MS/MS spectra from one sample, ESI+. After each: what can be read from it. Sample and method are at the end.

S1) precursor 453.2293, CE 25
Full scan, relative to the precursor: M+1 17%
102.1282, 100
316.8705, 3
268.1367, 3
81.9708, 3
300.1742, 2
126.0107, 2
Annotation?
Unknown. Retention time: 1330 s.

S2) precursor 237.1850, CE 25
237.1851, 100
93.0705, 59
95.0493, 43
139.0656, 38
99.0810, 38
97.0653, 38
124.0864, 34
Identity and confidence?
Composition C15H25O2+; not identified further. (p = 0.98). Retention time: 1376 s.
Structure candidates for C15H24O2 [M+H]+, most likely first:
  Hernandulcin, CC(C)=CCCC(C)(O)C1CCC(C)=CC1=O, p=9%
  3-cyclohexa-1,5-dien-1-ylpropyl 4-methylpentanoate, CC(C)CCC(=O)OCCCC1=CCCC=C1, p=4%
  not listed, p=87%
Peak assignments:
  237.1851: C15H25O2+ (precursor)
  99.0810: C6H11O+
  97.0653: C6H9O+
  95.0493: C6H7O+
  93.0705: C7H9+

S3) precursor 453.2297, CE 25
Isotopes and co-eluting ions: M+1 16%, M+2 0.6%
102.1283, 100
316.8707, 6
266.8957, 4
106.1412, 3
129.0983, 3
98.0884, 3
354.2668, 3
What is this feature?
No confident match or formula. Retention time: 1268 s.

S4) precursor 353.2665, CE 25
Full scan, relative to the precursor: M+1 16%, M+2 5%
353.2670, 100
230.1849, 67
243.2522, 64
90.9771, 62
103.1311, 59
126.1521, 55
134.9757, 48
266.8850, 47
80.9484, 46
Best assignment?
Not annotated. Retention time: 1165 s.

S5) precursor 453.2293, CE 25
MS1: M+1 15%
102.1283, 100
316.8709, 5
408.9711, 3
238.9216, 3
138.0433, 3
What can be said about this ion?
No annotation. Retention time: 1370 s.

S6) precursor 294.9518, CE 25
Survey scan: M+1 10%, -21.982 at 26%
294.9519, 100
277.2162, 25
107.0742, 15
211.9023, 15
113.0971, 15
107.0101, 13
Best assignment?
Not annotated. Retention time: 1181 s.

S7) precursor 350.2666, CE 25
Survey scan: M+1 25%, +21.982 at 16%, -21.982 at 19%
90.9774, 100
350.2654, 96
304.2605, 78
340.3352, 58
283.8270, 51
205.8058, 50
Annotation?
Not annotated. Retention time: 1408 s.

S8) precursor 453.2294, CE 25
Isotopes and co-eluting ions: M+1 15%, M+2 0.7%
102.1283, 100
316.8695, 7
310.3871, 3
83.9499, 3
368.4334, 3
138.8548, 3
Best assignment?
No annotation. Retention time: 1295 s.

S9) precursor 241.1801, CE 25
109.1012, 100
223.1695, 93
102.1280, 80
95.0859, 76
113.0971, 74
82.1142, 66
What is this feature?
Composition C14H25O3+; not identified further. (p = 0.99). Retention time: 1262 s.
Peak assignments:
  223.1695: C14H23O2+ (H2O lost)
  113.0971: C7H13O+
  109.1012: C8H13+
  95.0859: C7H11+

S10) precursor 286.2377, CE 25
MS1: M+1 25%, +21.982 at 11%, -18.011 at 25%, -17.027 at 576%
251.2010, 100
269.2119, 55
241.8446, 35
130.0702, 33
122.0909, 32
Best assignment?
Composition C16H32NO3+; not identified further. (p = 0.96). Retention time: 1436 s.
Peak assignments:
  269.2119: C16H29O3+ (NH3 lost)
  251.2010: C16H27O2+ (H2O + NH3 lost)

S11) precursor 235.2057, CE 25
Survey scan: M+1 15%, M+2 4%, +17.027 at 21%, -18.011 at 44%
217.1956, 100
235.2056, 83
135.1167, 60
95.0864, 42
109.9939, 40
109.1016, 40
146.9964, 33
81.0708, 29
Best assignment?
Composition C16H27O+; not identified further. (p = 0.99). Retention time: 1291 s.
Peak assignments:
  235.2056: C16H27O+ (precursor)
  217.1956: C16H25+ (H2O lost)
  135.1167: C10H15+
  109.1016: C8H13+
  95.0864: C7H11+
  81.0708: C6H9+

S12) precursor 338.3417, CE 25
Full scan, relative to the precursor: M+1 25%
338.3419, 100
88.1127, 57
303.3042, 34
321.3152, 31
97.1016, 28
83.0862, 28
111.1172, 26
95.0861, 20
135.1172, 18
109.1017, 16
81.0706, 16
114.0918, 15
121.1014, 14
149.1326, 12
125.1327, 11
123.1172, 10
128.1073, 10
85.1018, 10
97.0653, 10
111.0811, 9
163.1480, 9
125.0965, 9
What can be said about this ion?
Composition C22H44NO+; not identified further. Possibly formed in the source. (p = 1.00). Retention time: 1147 s.
Peak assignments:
  338.3419: C22H44NO+ (precursor)
  163.1480: C12H19+
  149.1326: C11H17+
  135.1172: C10H15+
  128.1073: C7H14NO+
  125.1327: C9H17+
  125.0965: C8H13O+
  123.1172: C9H15+
  121.1014: C9H13+
  114.0918: C6H12NO+
  111.1172: C8H15+
  111.0811: C7H11O+
  109.1017: C8H13+
  97.1016: C7H13+
  97.0653: C6H9O+
  95.0861: C7H11+
  88.1127: C5H14N+
  85.1018: C6H13+
  83.0862: C6H11+
  81.0706: C6H9+

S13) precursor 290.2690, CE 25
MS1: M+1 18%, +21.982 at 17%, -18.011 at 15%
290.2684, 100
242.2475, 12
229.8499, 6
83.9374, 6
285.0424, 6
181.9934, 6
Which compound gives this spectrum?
No confident match or formula. Retention time: 1359 s.

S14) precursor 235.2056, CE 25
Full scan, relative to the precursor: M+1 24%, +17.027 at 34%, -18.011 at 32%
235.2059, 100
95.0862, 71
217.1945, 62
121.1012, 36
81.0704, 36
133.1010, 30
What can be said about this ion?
Composition C16H27O+; not identified further. (p = 0.98). Retention time: 1393 s.
Peak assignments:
  235.2059: C16H27O+ (precursor)
  133.1010: C10H13+
  121.1012: C9H13+
  95.0862: C7H11+
  81.0704: C6H9+

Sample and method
Sample origin: Homo sapiens
Instrument: Thermo Q Exactive Orbitrap
This injection: method: positive ion mode; material: renal cancer cells; medium: DMEM with 10% fetal bovine serum; strain: RCC4; genotype: STBD1 knockdown (shSTBD1); extract: methanol-chloroform lipid extraction
Data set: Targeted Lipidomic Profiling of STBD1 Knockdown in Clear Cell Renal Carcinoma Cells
